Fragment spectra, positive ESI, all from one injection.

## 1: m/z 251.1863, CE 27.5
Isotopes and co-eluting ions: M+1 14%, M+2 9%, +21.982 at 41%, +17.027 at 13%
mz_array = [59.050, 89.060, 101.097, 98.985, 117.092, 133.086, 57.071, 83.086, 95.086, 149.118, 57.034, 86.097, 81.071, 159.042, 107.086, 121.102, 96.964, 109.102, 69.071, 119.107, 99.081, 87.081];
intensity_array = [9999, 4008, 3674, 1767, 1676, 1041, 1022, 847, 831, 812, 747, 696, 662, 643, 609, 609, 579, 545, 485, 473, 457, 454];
Ion C12H27O5+, likely [M+H]+ of C12H26O5; structure open. Confidence 0.98. Observed at 1996 s.
Annotated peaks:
57.034 C3H5O+ loss of C9H22O4
57.071 C4H9+ loss of C8H18O5
59.050 C3H7O+ loss of C9H20O4
69.071 C5H9+ loss of C7H18O5
81.071 C6H9+ loss of C6H18O5
83.086 C6H11+ loss of C6H16O5
87.081 C5H11O+ loss of C7H16O4
89.060 C4H9O2+ loss of C8H18O3
95.086 C7H11+ loss of C5H16O5
99.081 C6H11O+ loss of C6H16O4
101.097 C6H13O+ loss of C6H14O4
107.086 C8H11+ loss of C4H16O5
109.102 C8H13+ loss of C4H14O5
117.092 C6H13O2+ loss of C6H14O3
119.107 C6H15O2+ loss of C6H12O3
121.102 C9H13+ loss of C3H14O5
133.086 C6H13O3+ loss of C6H14O2
149.118 C7H17O3+ loss of C5H10O2

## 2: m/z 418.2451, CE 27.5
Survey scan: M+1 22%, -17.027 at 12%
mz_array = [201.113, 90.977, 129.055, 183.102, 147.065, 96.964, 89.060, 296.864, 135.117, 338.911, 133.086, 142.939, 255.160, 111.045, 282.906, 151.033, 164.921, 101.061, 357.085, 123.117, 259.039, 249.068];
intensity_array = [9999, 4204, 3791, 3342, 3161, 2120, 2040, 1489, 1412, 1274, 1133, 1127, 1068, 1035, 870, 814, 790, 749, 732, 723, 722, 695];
The ion is C20H36NO8+. Confidence 0.99. Observed at 1997 s.
Annotated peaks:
89.060 C4H9O2+
101.061 C5H9O2+
111.045 C6H7O2+
123.117 C9H15+
129.055 C6H9O3+
133.086 C6H13O3+
135.117 C10H15+
147.065 C6H11O4+
183.102 C10H15O3+
201.113 C10H17O4+
255.160 C14H23O4+ loss of C6H13NO4

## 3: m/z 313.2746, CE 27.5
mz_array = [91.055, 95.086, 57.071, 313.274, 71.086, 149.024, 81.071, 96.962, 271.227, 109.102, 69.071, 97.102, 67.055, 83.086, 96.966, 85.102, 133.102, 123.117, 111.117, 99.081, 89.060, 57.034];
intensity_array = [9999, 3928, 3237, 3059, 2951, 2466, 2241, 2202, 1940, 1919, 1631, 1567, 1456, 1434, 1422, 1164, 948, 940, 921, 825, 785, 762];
The ion is C19H37O3+. May be an in-source fragment. Confidence 1.00. Observed at 2003 s.
Annotated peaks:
57.034 C3H5O+
57.071 C4H9+
67.055 C5H7+
69.071 C5H9+
71.086 C5H11+
81.071 C6H9+
83.086 C6H11+
85.102 C6H13+
91.055 C7H7+
95.086 C7H11+
97.102 C7H13+
99.081 C6H11O+
109.102 C8H13+
111.117 C8H15+
123.117 C9H15+ loss of C10H22O3
133.102 C10H13+ loss of C9H24O3
271.227 C16H31O3+ loss of C3H6
313.274 C19H37O3+ (precursor)

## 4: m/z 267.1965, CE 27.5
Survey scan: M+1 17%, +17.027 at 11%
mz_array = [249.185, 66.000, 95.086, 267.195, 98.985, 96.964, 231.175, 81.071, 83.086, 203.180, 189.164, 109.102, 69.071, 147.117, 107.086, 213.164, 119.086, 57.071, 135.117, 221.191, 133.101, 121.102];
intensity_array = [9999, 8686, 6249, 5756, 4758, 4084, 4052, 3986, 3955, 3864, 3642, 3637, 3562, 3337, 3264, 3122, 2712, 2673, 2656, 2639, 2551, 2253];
The ion is C16H27O3+. Confidence 0.98. Observed at 1999 s.
Annotated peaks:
57.071 C4H9+
69.071 C5H9+ loss of C11H18O3
81.071 C6H9+ loss of C10H18O3
83.086 C6H11+ loss of C10H16O3
95.086 C7H11+ loss of C9H16O3
107.086 C8H11+ loss of C8H16O3
109.102 C8H13+ loss of C8H14O3
119.086 C9H11+ loss of C7H16O3
121.102 C9H13+ loss of C7H14O3
133.101 C10H13+ loss of C6H14O3
135.117 C10H15+ loss of C6H12O3
147.117 C11H15+ loss of C5H12O3
189.164 C14H21+ loss of C2H6O3
203.180 C15H23+ loss of CH2O2 + H2O
213.164 C16H21+ loss of 3 H2O
221.191 C15H25O+ loss of CH2O2
231.175 C16H23O+ loss of 2 H2O
249.185 C16H25O2+ loss of H2O
267.195 C16H27O3+ (precursor)

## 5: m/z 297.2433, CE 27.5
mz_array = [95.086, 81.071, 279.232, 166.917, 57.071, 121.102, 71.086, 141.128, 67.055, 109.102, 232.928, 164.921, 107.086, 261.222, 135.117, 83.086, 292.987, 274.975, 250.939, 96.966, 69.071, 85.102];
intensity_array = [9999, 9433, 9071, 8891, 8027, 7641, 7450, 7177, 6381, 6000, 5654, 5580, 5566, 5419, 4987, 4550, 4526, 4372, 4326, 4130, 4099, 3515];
The ion is C18H33O3+. Confidence 1.00. Observed at 2002 s.
Annotated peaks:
57.071 C4H9+
67.055 C5H7+
69.071 C5H9+
71.086 C5H11+
81.071 C6H9+
83.086 C6H11+
85.102 C6H13+
95.086 C7H11+
107.086 C8H11+ loss of C10H22O3
109.102 C8H13+ loss of C10H20O3
121.102 C9H13+ loss of C9H20O3
135.117 C10H15+ loss of C8H18O3
141.128 C9H17O+ loss of C9H16O2
261.222 C18H29O+ loss of 2 H2O
279.232 C18H31O2+ loss of H2O

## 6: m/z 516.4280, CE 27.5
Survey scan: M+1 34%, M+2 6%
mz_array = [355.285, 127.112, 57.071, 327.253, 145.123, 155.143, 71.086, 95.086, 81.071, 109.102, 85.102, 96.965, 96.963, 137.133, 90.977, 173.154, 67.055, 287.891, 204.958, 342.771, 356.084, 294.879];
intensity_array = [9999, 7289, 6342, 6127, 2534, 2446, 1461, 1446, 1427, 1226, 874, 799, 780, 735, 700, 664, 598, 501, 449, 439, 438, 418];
Ion C29H58NO6+, likely [M+NH4]+ of C29H54O6; structure open. Confidence 0.99. Observed at 2004 s.
Annotated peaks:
57.071 C4H9+
67.055 C5H7+
71.086 C5H11+
81.071 C6H9+
85.102 C6H13+
95.086 C7H11+
109.102 C8H13+
127.112 C8H15O+
137.133 C10H17+
145.123 C8H17O2+
155.143 C10H19O+
173.154 C10H21O2+
327.253 C19H35O4+ loss of C10H23NO2
355.285 C21H39O4+ loss of C8H19NO2

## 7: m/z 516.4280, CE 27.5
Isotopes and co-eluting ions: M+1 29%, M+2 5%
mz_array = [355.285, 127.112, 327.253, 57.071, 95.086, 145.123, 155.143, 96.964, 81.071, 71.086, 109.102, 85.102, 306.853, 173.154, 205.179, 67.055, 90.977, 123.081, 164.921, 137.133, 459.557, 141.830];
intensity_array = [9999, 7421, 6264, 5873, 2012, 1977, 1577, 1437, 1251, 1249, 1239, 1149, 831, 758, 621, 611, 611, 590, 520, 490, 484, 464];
Ion C29H58NO6+, likely [M+NH4]+ of C29H54O6; structure open. Likely class: Glycerolipids. Confidence 0.99. Observed at 1993 s.
Annotated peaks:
57.071 C4H9+
67.055 C5H7+
71.086 C5H11+
81.071 C6H9+
85.102 C6H13+
95.086 C7H11+
109.102 C8H13+
123.081 C8H11O+
127.112 C8H15O+
137.133 C10H17+
145.123 C8H17O2+
155.143 C10H19O+
173.154 C10H21O2+
205.179 C11H25O3+
327.253 C19H35O4+ loss of C10H23NO2
355.285 C21H39O4+ loss of C8H19NO2

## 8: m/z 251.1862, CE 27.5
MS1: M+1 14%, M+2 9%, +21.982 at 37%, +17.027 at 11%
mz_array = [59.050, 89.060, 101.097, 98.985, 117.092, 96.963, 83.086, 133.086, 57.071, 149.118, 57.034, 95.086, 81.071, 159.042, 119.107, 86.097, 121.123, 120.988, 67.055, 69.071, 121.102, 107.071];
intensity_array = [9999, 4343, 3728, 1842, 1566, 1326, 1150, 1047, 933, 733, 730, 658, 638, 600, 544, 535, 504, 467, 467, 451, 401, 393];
Ion C12H27O5+, likely [M+H]+ of C12H26O5; structure open. Confidence 0.98. Observed at 2004 s.
Annotated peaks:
57.034 C3H5O+ loss of C9H22O4
57.071 C4H9+ loss of C8H18O5
59.050 C3H7O+ loss of C9H20O4
67.055 C5H7+ loss of C7H20O5
69.071 C5H9+ loss of C7H18O5
81.071 C6H9+ loss of C6H18O5
83.086 C6H11+ loss of C6H16O5
89.060 C4H9O2+ loss of C8H18O3
95.086 C7H11+ loss of C5H16O5
101.097 C6H13O+ loss of C6H14O4
117.092 C6H13O2+ loss of C6H14O3
119.107 C6H15O2+ loss of C6H12O3
121.102 C9H13+ loss of C3H14O5
133.086 C6H13O3+ loss of C6H14O2
149.118 C7H17O3+ loss of C5H10O2

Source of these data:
Species: Homo sapiens
Instrument: Thermo Q Exactive Orbitrap
Preparation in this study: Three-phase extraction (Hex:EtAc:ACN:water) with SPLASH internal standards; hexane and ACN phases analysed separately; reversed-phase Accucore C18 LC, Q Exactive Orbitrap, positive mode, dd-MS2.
Material: adipose tissue
Clinical group: healthy
Extract: acetonitrile phase (polar lipids)
Sample: sample source: Gluteal WAT; extraction phase: ACN
Project: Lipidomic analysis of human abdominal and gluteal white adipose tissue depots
